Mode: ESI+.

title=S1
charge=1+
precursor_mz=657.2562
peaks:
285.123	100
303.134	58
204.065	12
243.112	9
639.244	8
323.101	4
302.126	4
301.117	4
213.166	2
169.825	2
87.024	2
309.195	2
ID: Formula C34H31F3N8O3 ([M+H]+), rings plus double bonds: 22. No structure assigned. Retention 5.4 min.
Assigned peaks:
- 639.244: C34H30F3N8O2+ (loss of H2O)
- 303.134: C9H16FN8O3+

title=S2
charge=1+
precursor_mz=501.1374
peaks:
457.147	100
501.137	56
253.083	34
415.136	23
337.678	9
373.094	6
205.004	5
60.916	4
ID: C23H26NaO11+; most likely C23H26O11 as [M+Na]+. No structure assigned. Retention 5.5 min.
Assigned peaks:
- 501.137: precursor
- 457.147: C22H26NaO9+ (loss of CO2)
- 253.083: C14H14NaO3+

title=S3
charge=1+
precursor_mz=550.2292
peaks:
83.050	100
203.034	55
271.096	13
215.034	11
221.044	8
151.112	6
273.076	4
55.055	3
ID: C27H36NO11+; most likely C27H32O11 as [M+NH4]+. No structure assigned. Retention 5.9 min.
Assigned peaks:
- 271.096: C16H15O4+
- 221.044: C11H9O5+
- 215.034: C12H7O4+
- 203.034: C11H7O4+
- 151.112: C10H15O+
- 83.050: C5H7O+

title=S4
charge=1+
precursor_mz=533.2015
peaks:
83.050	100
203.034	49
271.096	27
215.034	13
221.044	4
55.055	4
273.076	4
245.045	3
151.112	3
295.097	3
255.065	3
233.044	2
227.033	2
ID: Composition C27H33O11+; not identified further. Retention 6.0 min.
Assigned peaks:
- 271.096: C16H15O4+
- 221.044: C11H9O5+
- 215.034: C12H7O4+
- 203.034: C11H7O4+
- 83.050: C5H7O+

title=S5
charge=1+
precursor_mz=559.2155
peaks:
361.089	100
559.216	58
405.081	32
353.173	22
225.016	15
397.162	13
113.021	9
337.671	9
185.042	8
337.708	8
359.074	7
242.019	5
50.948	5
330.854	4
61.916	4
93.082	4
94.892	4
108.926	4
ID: Composition C27H36NaO11+; not identified further. Retention 6.0 min.
Assigned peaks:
- 559.216: precursor
- 405.081: C17H18NaO10+
- 361.089: C16H18NaO8+
- 359.074: C16H16NaO8+
- 353.173: C20H26NaO4+
- 225.016: C11H6NaO4+
- 185.042: C6H10NaO5+
- 113.021: C3H6NaO3+

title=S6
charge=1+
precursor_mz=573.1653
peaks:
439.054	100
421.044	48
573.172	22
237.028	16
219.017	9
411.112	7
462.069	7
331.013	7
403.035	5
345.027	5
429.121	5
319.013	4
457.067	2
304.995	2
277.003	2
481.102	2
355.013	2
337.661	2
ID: Level 4: C23H27F2N4O11+. Retention 6.2 min.
Assigned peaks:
- 573.172: precursor
- 421.044: C13H11F2N4O10+
- 411.112: C17H17F2N4O6+
- 403.035: C13H9F2N4O9+
- 345.027: C10H11F2O11+
- 331.013: C10H5F2N4O7+

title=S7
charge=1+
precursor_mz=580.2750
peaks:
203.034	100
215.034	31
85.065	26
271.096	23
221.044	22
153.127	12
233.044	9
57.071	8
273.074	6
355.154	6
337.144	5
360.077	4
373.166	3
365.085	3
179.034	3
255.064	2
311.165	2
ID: C29H42NO11+; most likely C29H38O11 as [M+NH4]+. No structure assigned. Retention 6.2 min.
Assigned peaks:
- 271.096: C16H15O4+
- 233.044: C12H9O5+
- 221.044: C11H9O5+
- 215.034: C12H7O4+
- 203.034: C11H7O4+
- 153.127: C10H17O+
- 85.065: C5H9O+
- 57.071: C4H9+

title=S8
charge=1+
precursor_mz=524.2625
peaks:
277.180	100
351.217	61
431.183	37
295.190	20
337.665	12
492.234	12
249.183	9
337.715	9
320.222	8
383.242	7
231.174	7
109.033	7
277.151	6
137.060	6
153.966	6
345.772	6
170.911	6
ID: Composition C23H43NO10P+; not identified further. Another ion of the same compound would help confirm this. Retention 6.3 min.
Assigned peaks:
- 431.183: C20H32O8P+ (loss of C3H11NO2)
- 351.217: C20H31O5+
- 320.222: C19H30NO3+
- 277.180: C17H25O3+
- 231.174: C16H23O+
- 137.060: C8H9O2+

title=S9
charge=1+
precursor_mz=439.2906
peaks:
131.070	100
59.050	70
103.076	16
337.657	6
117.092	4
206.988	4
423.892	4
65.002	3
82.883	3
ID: C21H43O9+; most likely C21H42O9 as [M+H]+. No structure assigned. Likely class: Organooxygen compounds. Retention 6.3 min.
Candidates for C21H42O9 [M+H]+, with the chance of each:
- CC(O)COC(C)COC(C)COC(C)COC(C)COC(C)COC(C)C(=O)O (in silico), p=0.17
- CC(O)COC(C)COC(C)COC(C)COC(C)COC(C)COCCC(=O)O, p=0.08
- not listed, p=0.75
Assigned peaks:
- 131.070: C6H11O3+
- 117.092: C6H13O2+
- 103.076: C5H11O2+
- 59.050: C3H7O+

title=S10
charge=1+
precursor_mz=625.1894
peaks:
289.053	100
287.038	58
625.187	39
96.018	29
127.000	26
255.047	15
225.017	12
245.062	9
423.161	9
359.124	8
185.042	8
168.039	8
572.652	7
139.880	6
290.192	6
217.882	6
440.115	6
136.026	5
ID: Not annotated. Retention 6.9 min.

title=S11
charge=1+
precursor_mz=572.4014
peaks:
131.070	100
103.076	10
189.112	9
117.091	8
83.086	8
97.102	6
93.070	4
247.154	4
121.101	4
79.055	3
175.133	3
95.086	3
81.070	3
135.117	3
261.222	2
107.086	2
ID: C27H58NO11+; most likely C27H54O11 as [M+NH4]+. No structure assigned. Retention 7.2 min.
Candidates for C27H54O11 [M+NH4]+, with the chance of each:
- CC(O)COC(C)COC(C)COC(C)COC(C)COC(C)COC(C)COC(C)COC(C)C(=O)O (in silico), p=0.12
- CC(O)COC(C)COC(C)COC(C)COC(C)COC(C)COC(C)COC(C)COCCC(=O)O, p=0.05
- CC(O)COC(C)COC(C)COC(C)C(=O)OC(C)COC(C)COC(C)COC(C)COC(C)CO, p=0.05
- not listed, p=0.78
Assigned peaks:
- 189.112: C9H17O4+
- 131.070: C6H11O3+
- 117.091: C6H13O2+
- 103.076: C5H11O2+
- 97.102: C7H13+
- 93.070: C7H9+
- 83.086: C6H11+

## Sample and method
Species: Ficus carica
Mass spectrometer: Orbitrap Fusion
Setting: botanical garden, adult live plants
Material: leaf
Data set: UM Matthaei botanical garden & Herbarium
